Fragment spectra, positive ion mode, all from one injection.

{"id": "S1", "parent_mz": 383.1702, "precursor_charge": "1+", "collision_energy": 27.5, "msms": [[55.0552, 162, "C4H7+"], [67.0550, 238, "C5H7+"], [69.0344, 486, "C4H5O+"], [79.0550, 272, "C6H7+"], [81.0342, 284, "C5H5O+"], [81.0707, 551, "C6H9+"], [83.0498, 152, "C5H7O+"], [85.0291, 374, "C4H5O2+"], [87.0084, 190, "C3H3O3+"], [91.0548, 283, "C7H7+"], [93.0705, 990, "C7H9+"], [95.0499, 255, "C6H7O+"], [95.0861, 310, "C7H11+"], [97.0290, 216, "C5H5O2+"], [105.0703, 618, "C8H9+"], [107.0861, 1000, "C8H11+"], [109.0650, 146, "C7H9O+"], [111.0443, 160, "C6H7O2+"], [119.0860, 295, "C9H11+"], [121.0653, 191, "C8H9O+"], [121.1014, 344, "C9H13+"], [131.0859, 179, "C10H11+"], [133.1014, 271, "C10H13+"], [135.1169, 534, "C10H15+"], [145.1014, 349, "C11H13+"], [147.1168, 269, "C11H15+"], [159.1170, 166, "C12H15+"], [163.1118, 529, "C11H15O+"], [165.1278, 263, "C11H17O+"], [177.1279, 170, "C12H17O+"], [191.1067, 191, "C12H15O2+ loss of C7H12O6"], [243.1383, 316, "C16H19O2+ loss of C3H8O6"], [261.1484, 583, "C16H21O3+ loss of C3H6O5"], [347.1496, 258, "C19H23O6+ loss of 2 H2O"], [365.1601, 381, "C19H25O7+ loss of H2O"], [383.1704, 401, "C19H27O8+ precursor"]]}
Result: Composition C19H27O8+; not identified further.

{"id": "S2", "parent_mz": 383.2424, "precursor_charge": "1+", "collision_energy": 27.5, "msms": [[55.0188, 91, "C3H3O+"], [55.0551, 430, "C4H7+"], [57.0344, 91, "C3H5O+"], [67.0551, 877, "C5H7+"], [69.0342, 90, "C4H5O+"], [69.0707, 211, "C5H9+"], [79.0550, 308, "C6H7+"], [81.0341, 120, "C5H5O+"], [81.0707, 486, "C6H9+"], [83.0497, 122, "C5H7O+"], [83.0862, 242, "C6H11+"], [91.0547, 270, "C7H7+"], [93.0705, 306, "C7H9+"], [95.0498, 171, "C6H7O+"], [95.0860, 197, "C7H11+"], [97.0655, 85, "C6H9O+"], [97.1017, 163, "C7H13+"], [105.0703, 149, "C8H9+"], [107.0859, 205, "C8H11+"], [109.1016, 422, "C8H13+"], [119.0859, 240, "C9H11+"], [121.1018, 188, "C9H13+"], [123.0808, 120, "C8H11O+"], [125.0965, 191, "C8H13O+"], [131.0857, 112, "C10H11+"], [145.1015, 106, "C11H13+"], [147.0805, 111, "C10H11O+"], [173.1176, 120, "C9H17O3+"], [189.1126, 122, "C9H17O4+ loss of C12H18O2"], [193.1228, 98, "C12H17O2+ loss of C9H18O4"], [211.1328, 96, "C12H19O3+ loss of C9H16O3"], [223.1330, 156, "C13H19O3+ loss of C8H16O3"], [273.1853, 289, "C18H25O2+ loss of C3H10O4"], [291.1956, 1000, "C18H27O3+ loss of C3H8O3"], [365.2324, 627, "C21H33O5+ loss of H2O"], [383.2445, 477, "C21H35O6+ precursor"]]}
Result: Composition C21H35O6+; not identified further.

{"id": "S3", "parent_mz": 385.2376, "precursor_charge": "1+", "collision_energy": 27.5, "msms": [[55.0552, 95, "C4H7+"], [67.0551, 102, "C5H7+"], [69.0707, 50, "C5H9+"], [79.0550, 135, "C6H7+"], [81.0706, 124, "C6H9+"], [83.0863, 49, "C6H11+"], [91.0549, 92, "C7H7+"], [93.0706, 85, "C7H9+"], [95.0497, 50, "C6H7O+"], [95.0861, 82, "C7H11+"], [97.1018, 51, "C7H13+"], [105.0704, 101, "C8H9+"], [107.0859, 84, "C8H11+"], [117.0702, 47, "C9H9+"], [121.0651, 57, "C8H9O+"], [129.0702, 68, "C10H9+"], [131.0492, 49, "C9H7O+"], [131.0857, 71, "C10H11+"], [143.0858, 56, "C11H11+"], [145.0649, 260, "C10H9O+"], [147.1167, 54, "C11H15+"], [157.0650, 81, "C11H9O+"], [159.0805, 84, "C11H11O+"], [165.1279, 61, "C11H17O+"], [169.0650, 52, "C12H9O+"], [171.0804, 94, "C12H11O+"], [193.1228, 51, "C12H17O2+ loss of C12H16O2"], [211.1118, 47, "C15H15O+ loss of C9H18O3"], [227.1438, 51, "C16H19O+ loss of C8H14O3"], [237.1275, 66, "C17H17O+ loss of C7H16O3"], [255.1380, 198, "C17H19O2+ loss of C7H14O2"], [273.1487, 166, "C17H21O3+ loss of C7H12O"], [339.2307, 51], [349.2163, 260, "C24H29O2+ loss of 2 H2O"], [367.2268, 1000, "C24H31O3+ loss of H2O"], [385.2374, 557, "C24H33O4+ precursor"]]}
Result: Composition C24H33O4+; not identified further.

{"id": "S4", "parent_mz": 384.1291, "precursor_charge": "1+", "collision_energy": 27.5, "msms": [[53.0394, 52, "C4H5+"], [55.0188, 74, "C3H3O+"], [57.0344, 74, "C3H5O+"], [58.0296, 85, "C2H4NO+"], [61.0294, 47, "C2H5O2+"], [68.9979, 33], [69.0343, 403, "C4H5O+"], [71.0499, 38], [73.0292, 49, "C3H5O2+"], [81.0342, 267, "C5H5O+"], [85.0291, 1000, "C4H5O2+"], [87.0083, 331, "C3H3O3+"], [91.0548, 133, "C7H7+"], [97.0290, 215, "C5H5O2+"], [99.0446, 132, "C5H7O2+"], [105.0187, 300, "C3H5O4+"], [109.0289, 297, "C6H5O2+"], [118.0657, 63, "C8H8N+"], [119.0733, 154, "C8H9N+•"], [120.0812, 188, "C8H10N+"], [127.0393, 579, "C6H7O3+"], [129.0186, 57, "C5H5O4+"], [136.0759, 909, "C8H10NO+"], [145.0496, 230, "C6H9O4+"], [147.0288, 32], [151.0756, 174, "C9H11O2+"], [159.0290, 135, "C6H7O5+"], [191.1183, 51], [231.0500, 129, "C9H11O7+ loss of C8H11NO2"]]}
Result: Composition C17H22NO9+; not identified further.

{"id": "S5", "parent_mz": 385.2584, "precursor_charge": "1+", "collision_energy": 27.5, "msms": [[53.0395, 50, "C4H5+"], [55.0552, 580, "C4H7+"], [57.0343, 86, "C3H5O+"], [57.0707, 161, "C4H9+"], [67.0551, 761, "C5H7+"], [69.0343, 1000, "C4H5O+"], [69.0707, 779, "C5H9+"], [70.9352, 55], [71.0499, 92, "C4H7O+"], [71.0863, 86, "C5H11+"], [79.0549, 293, "C6H7+"], [81.0343, 152, "C5H5O+"], [81.0706, 768, "C6H9+"], [83.0862, 567, "C6H11+"], [85.0291, 296, "C4H5O2+"], [91.0549, 56, "C7H7+"], [93.0705, 409, "C7H9+"], [95.0861, 643, "C7H11+"], [97.0290, 323, "C5H5O2+"], [97.1018, 285, "C7H13+"], [99.0446, 97, "C5H7O2+"], [107.0860, 264, "C8H11+"], [109.0288, 98, "C6H5O2+"], [109.1016, 434, "C8H13+"], [111.0809, 97, "C7H11O+"], [111.1172, 93, "C8H15+"], [119.0859, 50, "C9H11+"], [121.1015, 501, "C9H13+"], [123.1171, 299, "C9H15+"], [127.0393, 589, "C6H7O3+"], [135.1169, 388, "C10H15+"], [145.0501, 155, "C6H9O4+"], [149.1328, 132, "C11H17+"], [163.1484, 50, "C12H19+"], [205.1954, 315, "C15H25+ loss of C6H12O6"], [223.2057, 983, "C15H27O+ loss of C6H10O5"]]}
Result: Composition C21H37O6+; not identified further.

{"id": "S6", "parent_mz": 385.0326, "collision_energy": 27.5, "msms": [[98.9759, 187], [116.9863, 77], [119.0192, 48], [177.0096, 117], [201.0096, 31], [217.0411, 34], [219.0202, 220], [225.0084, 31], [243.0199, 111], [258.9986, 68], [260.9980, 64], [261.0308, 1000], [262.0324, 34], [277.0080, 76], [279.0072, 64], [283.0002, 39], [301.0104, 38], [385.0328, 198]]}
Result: Unassigned.

{"id": "S7", "parent_mz": 384.1156, "precursor_charge": "1+", "collision_energy": 27.5, "msms": [[57.0346, 34], [85.0293, 32, "C4H5O2+"], [136.0619, 214, "C5H6N5+ protonated adenine"], [148.0616, 63], [162.0776, 334, "C7H8N5+"], [188.0570, 138, "C8H6N5O+ loss of C6H12O7"], [192.0516, 153], [206.0674, 82], [234.0622, 120], [252.0730, 1000, "C9H10N5O4+ (*n1cnc2c(NC(CC(=O)O)C(=O)O)ncnc21)"], [384.1149, 251, "C14H18N5O8+ precursor"]]}
Result: Neutral formula C14H17N5O8 ([M+H]+); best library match S-N6-succinyladenosine, SMILES O=C(O)CC(Nc1ncnc2c1ncn2C1OC(CO)C(O)C1O)C(=O)O. (Nucleosides, nucleotides, and analogues > Purine nucleosides).

{"id": "S8", "parent_mz": 383.1703, "precursor_charge": "1+", "collision_energy": 27.5, "msms": [[67.0551, 259, "C5H7+"], [69.0343, 1000, "C4H5O+"], [71.0499, 635, "C4H7O+"], [79.0550, 453, "C6H7+"], [81.0341, 597, "C5H5O+"], [81.0706, 410, "C6H9+"], [83.0499, 234, "C5H7O+"], [85.0291, 713, "C4H5O2+"], [87.0083, 321, "C3H3O3+"], [91.0549, 658, "C7H7+"], [93.0705, 659, "C7H9+"], [95.0497, 261, "C6H7O+"], [95.0860, 253, "C7H11+"], [97.0290, 502, "C5H5O2+"], [105.0703, 899, "C8H9+"], [107.0497, 241, "C7H7O+"], [107.0860, 741, "C8H11+"], [109.1017, 303, "C8H13+"], [117.0701, 245, "C9H9+"], [119.0859, 510, "C9H11+"], [121.0651, 379, "C8H9O+"], [121.1015, 403, "C9H13+"], [131.0858, 474, "C10H11+"], [133.1014, 250, "C10H13+"], [145.1011, 561, "C11H13+"], [147.0440, 310, "C9H7O2+"], [147.0806, 291, "C10H11O+"], [149.0962, 525, "C10H13O+"], [163.1120, 260, "C11H15O+"], [173.0964, 606, "C12H13O+"], [177.1273, 277, "C12H17O+"], [191.1071, 543, "C12H15O2+ loss of C7H12O6"], [243.1380, 369, "C16H19O2+ loss of C3H8O6"], [261.1486, 443, "C16H21O3+ loss of C3H6O5"], [365.1601, 299, "C19H25O7+ loss of H2O"], [383.1704, 595, "C19H27O8+ precursor"]]}
Result: Composition C19H27O8+; not identified further.

{"id": "S9", "parent_mz": 383.2583, "precursor_charge": "1+", "collision_energy": 27.5, "msms": [[67.0551, 228, "C5H7+"], [69.0342, 156, "C4H5O+"], [79.0550, 282, "C6H7+"], [81.0706, 384, "C6H9+"], [91.0548, 414, "C7H7+"], [93.0705, 894, "C7H9+"], [95.0499, 244, "C6H7O+"], [95.0861, 382, "C7H11+"], [97.0652, 166, "C6H9O+"], [105.0703, 761, "C8H9+"], [107.0860, 455, "C8H11+"], [109.0653, 241, "C7H9O+"], [109.1014, 148, "C8H13+"], [119.0859, 512, "C9H11+"], [121.1015, 398, "C9H13+"], [123.0807, 296, "C8H11O+"], [131.0857, 313, "C10H11+"], [133.1014, 331, "C10H13+"], [135.0804, 234, "C9H11O+"], [142.0780, 223, "C11H10+•"], [143.0856, 269, "C11H11+"], [145.1013, 420, "C11H13+"], [147.0805, 235, "C10H11O+"], [147.1168, 171, "C11H15+"], [149.0967, 187, "C10H13O+"], [151.0756, 356, "C9H11O2+"], [157.1015, 418, "C12H13+"], [159.1170, 175, "C12H15+"], [161.0964, 193, "C11H13O+"], [165.0912, 295, "C10H13O2+"], [175.1117, 229, "C12H15O+"], [185.1326, 208, "C14H17+ loss of C11H18O3"], [203.1432, 278, "C14H19O+ loss of C11H16O2"], [221.1538, 788, "C14H21O2+ loss of C11H14O"], [365.2484, 201, "C25H33O2+ loss of H2O"], [383.2583, 1000, "C25H35O3+ precursor"]]}
Result: Composition C25H35O3+; not identified further. Likely class: Prenol lipids.

{"id": "S10", "parent_mz": 384.2746, "precursor_charge": "1+", "collision_energy": 27.5, "msms": [[60.0929, 181], [67.0551, 1000, "C5H7+"], [69.0705, 268, "C5H9+"], [71.0496, 246, "C4H7O+"], [79.0550, 385, "C6H7+"], [81.0706, 711, "C6H9+"], [83.0496, 423, "C5H7O+"], [91.0548, 406, "C7H7+"], [93.0703, 438, "C7H9+"], [95.0860, 335, "C7H11+"], [105.0703, 283, "C8H9+"], [107.0859, 337, "C8H11+"], [109.1017, 517, "C8H13+"], [110.1049, 227], [119.0857, 231, "C9H11+"], [121.1017, 244, "C9H13+"], [133.1017, 318, "C10H13+"], [151.1125, 259, "C10H15O+"], [173.1322, 198, "C13H17+"], [193.0501, 300, "C10H9O4+ loss of C11H29NO"], [197.0436, 183], [233.1547, 204], [289.1801, 678, "C18H25O3+ loss of C3H13NO2"], [295.9315, 238], [321.2060, 218, "C19H29O4+ loss of C2H9NO"], [348.2236, 266]]}
Result: Composition C21H38NO5+; not identified further.

{"id": "S11", "parent_mz": 384.2750, "precursor_charge": "1+", "collision_energy": 27.5, "msms": [[56.9658, 373], [67.0549, 1000, "C5H7+"], [69.0706, 345, "C5H9+"], [79.0551, 393, "C6H7+"], [81.0707, 734, "C6H9+"], [90.9715, 274], [91.0548, 353, "C7H7+"], [93.0706, 306, "C7H9+"], [95.0861, 357, "C7H11+"], [107.0862, 373, "C8H11+"], [109.0655, 325, "C7H9O+"], [109.1017, 512, "C8H13+"], [184.0720, 286], [193.9509, 286], [205.8605, 266], [264.3201, 282]]}
Result: Composition C21H38NO5+; not identified further.

{"id": "S12", "parent_mz": 383.2583, "precursor_charge": "1+", "collision_energy": 27.5, "msms": [[55.0551, 172, "C4H7+"], [67.0551, 321, "C5H7+"], [69.0342, 155, "C4H5O+"], [79.0550, 322, "C6H7+"], [81.0707, 399, "C6H9+"], [91.0549, 448, "C7H7+"], [93.0704, 963, "C7H9+"], [95.0498, 267, "C6H7O+"], [95.0861, 377, "C7H11+"], [97.0653, 161, "C6H9O+"], [105.0704, 768, "C8H9+"], [107.0860, 496, "C8H11+"], [109.0655, 246, "C7H9O+"], [109.1015, 267, "C8H13+"], [119.0860, 600, "C9H11+"], [121.1015, 427, "C9H13+"], [123.0808, 258, "C8H11O+"], [131.0859, 362, "C10H11+"], [133.1014, 330, "C10H13+"], [135.0807, 232, "C9H11O+"], [142.0780, 242, "C11H10+•"], [143.0856, 292, "C11H11+"], [145.1015, 474, "C11H13+"], [147.0803, 246, "C10H11O+"], [149.0962, 253, "C10H13O+"], [151.0757, 395, "C9H11O2+"], [157.1015, 385, "C12H13+"], [159.1168, 193, "C12H15+"], [161.0964, 213, "C11H13O+"], [165.0914, 298, "C10H13O2+"], [175.1120, 232, "C12H15O+"], [185.1326, 152, "C14H17+ loss of C11H18O3"], [203.1434, 300, "C14H19O+ loss of C11H16O2"], [221.1535, 762, "C14H21O2+ loss of C11H14O"], [365.2464, 153], [383.2578, 1000, "C25H35O3+ precursor"]]}
Result: Likely formula C25H34O3 ([M+H]+, ion C25H35O3+). Likely class: Prenol lipids.
Possible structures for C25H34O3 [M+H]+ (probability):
- 5,6-epoxy-3-hydroxy-5,6-dihydro-12'-apo-beta-caroten-12'-al, CC(C=O)=CC=CC=C(C)C=CC=C(C)C=CC12OC1(C)CC(O)CC2(C)C, p=0.25
- CC(C=O)=CC=CC=C(C)C=CC=C(C)C=C=C1C(C)(C)CC(O)CC1(C)O, p=0.04
- CC(C=CC=C(C)C=CC1=C(C)C(=O)C(O)CC1(C)C)=CC=CC=C(C)CO (in silico), p=0.03
- none of these, p=0.68

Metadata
Species named by the depositors: Calystegia hederacea
MS platform: Q Exactive
Data set: Reference metabolome of Calystegia hederacea, several tissues, redundant spectra removed
